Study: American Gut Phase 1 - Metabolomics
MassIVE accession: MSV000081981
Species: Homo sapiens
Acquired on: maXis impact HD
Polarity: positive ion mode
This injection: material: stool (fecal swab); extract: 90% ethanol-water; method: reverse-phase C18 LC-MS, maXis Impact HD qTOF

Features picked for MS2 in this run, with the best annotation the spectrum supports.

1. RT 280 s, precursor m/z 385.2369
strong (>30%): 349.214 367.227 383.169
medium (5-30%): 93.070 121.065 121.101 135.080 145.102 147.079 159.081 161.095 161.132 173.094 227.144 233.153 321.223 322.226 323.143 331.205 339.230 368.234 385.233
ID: Ion C24H33O4+, likely [M+H]+ of C24H32O4; structure open.
Candidates for C24H32O4 [M+H]+, with the chance of each: CC(CCC(=O)O)C1CCC2C3CCC4=CC(=O)C=CC4(C)C3CC(=O)C12C (0.29) | CC12C=CC(=O)C=C1CCC1C2CCC2(C)C1C1CCC1C2(O)CCC(=O)O (0.07) | other (0.64)
Assigned peaks: 93.070 C7H9+ | 121.065 C8H9O+ | 121.101 C9H13+ | 135.080 C9H11O+ | 159.081 C11H11O+ | 161.095 C11H13O+ | 161.132 C12H17+ | 233.153 C15H21O2+ | 331.205 C24H27O+ | 339.230 C23H31O2+ | 349.214 C24H29O2+ | 367.227 C24H31O3+ | 368.234 C24H32O3+• | 385.233 C24H33O4+ (precursor)

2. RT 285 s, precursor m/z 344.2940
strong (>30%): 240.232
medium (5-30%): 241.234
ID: The ion is C23H38NO+.
Assigned peaks: 240.232 C15H30NO+

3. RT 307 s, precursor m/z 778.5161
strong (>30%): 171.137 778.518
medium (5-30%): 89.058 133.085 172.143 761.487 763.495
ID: The ion is C36H76NO16+. Another ion of the same compound would help confirm this.
Assigned peaks: 171.137 C10H19O2+ | 761.487 C36H73O16+ | 778.518 C36H76NO16+ (precursor)
